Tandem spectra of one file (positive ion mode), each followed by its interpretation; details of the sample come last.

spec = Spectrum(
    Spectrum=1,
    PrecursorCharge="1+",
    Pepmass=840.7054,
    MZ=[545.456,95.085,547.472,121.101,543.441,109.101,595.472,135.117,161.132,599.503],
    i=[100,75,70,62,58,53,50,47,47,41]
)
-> triacylglycerol; TG 50:6; C53H90O6; [M+NH4]+. Elutes at 25.9 min.
Assigned peaks: 599.503 C39H67O4+; 595.472 C39H63O4+; 547.472 C35H63O4+; 545.456 C35H61O4+; 543.441 C35H59O4+; 161.132 C12H17+; 135.117 C10H15+; 121.101 C9H13+; 109.101 C8H13+; 95.085 C7H11+

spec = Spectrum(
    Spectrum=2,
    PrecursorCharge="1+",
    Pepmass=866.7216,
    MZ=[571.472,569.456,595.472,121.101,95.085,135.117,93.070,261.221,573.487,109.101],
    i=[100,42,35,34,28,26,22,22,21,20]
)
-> triacylglycerol; TG 52:7; C55H92O6; [M+NH4]+. Elutes at 25.9 min.
Assigned peaks: 595.472 C39H63O4+; 573.487 C37H65O4+; 571.472 C37H63O4+; 569.456 C37H61O4+; 261.221 C18H29O+; 135.117 C10H15+; 121.101 C9H13+; 109.101 C8H13+; 95.085 C7H11+; 93.070 C7H9+

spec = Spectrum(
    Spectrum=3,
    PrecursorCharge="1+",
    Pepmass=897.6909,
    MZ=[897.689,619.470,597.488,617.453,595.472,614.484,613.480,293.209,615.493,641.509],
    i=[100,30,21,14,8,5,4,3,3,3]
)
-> Likely formula C57H94O6 ([M+Na]+, ion C57H94NaO6+). (p = 0.93). Elutes at 26.0 min.
Assigned peaks: 897.689 C57H94NaO6+ (precursor); 641.509 C39H70NaO5+; 615.493 C37H68NaO5+; 597.488 C39H65O4+; 293.209 C16H30NaO3+

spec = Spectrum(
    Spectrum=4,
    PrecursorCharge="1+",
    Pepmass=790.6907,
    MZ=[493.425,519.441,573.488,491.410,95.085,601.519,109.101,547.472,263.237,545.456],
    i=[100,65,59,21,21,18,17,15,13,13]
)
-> [M+NH4]+ of TG 46:3, C49H88O6 (rule-based lipid annotation). Elutes at 26.1 min.
Assigned peaks: 601.519 C39H69O4+; 573.488 C37H65O4+; 547.472 C35H63O4+; 545.456 C35H61O4+; 519.441 C33H59O4+; 493.425 C31H57O4+; 491.410 C31H55O4+; 263.237 C18H31O+; 109.101 C8H13+; 95.085 C7H11+

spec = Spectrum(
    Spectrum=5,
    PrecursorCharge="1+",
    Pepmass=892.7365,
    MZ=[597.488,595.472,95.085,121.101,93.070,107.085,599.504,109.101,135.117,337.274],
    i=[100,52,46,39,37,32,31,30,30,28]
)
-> Level 3: TG 54:8 | C57H94O6 | [M+NH4]+. Sum composition; the individual chains are not resolved. Elutes at 26.1 min.
Assigned peaks: 599.504 C39H67O4+; 597.488 C39H65O4+; 595.472 C39H63O4+; 337.274 C21H37O3+; 135.117 C10H15+; 121.101 C9H13+; 109.101 C8H13+; 107.085 C8H11+; 95.085 C7H11+; 93.070 C7H9+

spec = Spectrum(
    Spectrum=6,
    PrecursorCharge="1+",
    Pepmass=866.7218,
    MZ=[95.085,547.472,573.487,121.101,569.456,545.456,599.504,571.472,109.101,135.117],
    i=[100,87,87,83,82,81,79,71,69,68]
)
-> Lipid: TG 52:7 (C55H92O6, [M+NH4]+). Elutes at 26.1 min.
Assigned peaks: 599.504 C39H67O4+; 573.487 C37H65O4+; 571.472 C37H63O4+; 569.456 C37H61O4+; 547.472 C35H63O4+; 545.456 C35H61O4+; 135.117 C10H15+; 121.101 C9H13+; 109.101 C8H13+; 95.085 C7H11+

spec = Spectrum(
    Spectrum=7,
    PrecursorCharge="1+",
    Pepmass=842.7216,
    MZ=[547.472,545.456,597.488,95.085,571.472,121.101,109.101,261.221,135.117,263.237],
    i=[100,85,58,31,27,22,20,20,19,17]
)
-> Lipid: TG 50:5 (C53H92O6, [M+NH4]+). Sum composition; the individual chains are not resolved. Elutes at 26.3 min.
Assigned peaks: 597.488 C39H65O4+; 571.472 C37H63O4+; 547.472 C35H63O4+; 545.456 C35H61O4+; 263.237 C18H31O+; 261.221 C18H29O+; 135.117 C10H15+; 121.101 C9H13+; 109.101 C8H13+; 95.085 C7H11+

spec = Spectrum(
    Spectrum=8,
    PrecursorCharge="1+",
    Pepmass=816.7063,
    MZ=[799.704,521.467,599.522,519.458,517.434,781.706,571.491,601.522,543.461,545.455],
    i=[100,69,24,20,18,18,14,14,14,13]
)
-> Ion formula C51H94NO6+; adduct and structure open. (p = 0.92). Elutes at 26.3 min.
Assigned peaks: 799.704 C51H93NO5+•; 599.522 C36H71O6+; 571.491 C34H67O6+; 545.455 C35H61O4+; 543.461 C32H63O6+

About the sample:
Source: Homo sapiens
Instrument: LTQ Velos ETD
Material: blood plasma
Clinical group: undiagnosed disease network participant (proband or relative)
Method: LC-MS/MS lipidomics, positive mode
Data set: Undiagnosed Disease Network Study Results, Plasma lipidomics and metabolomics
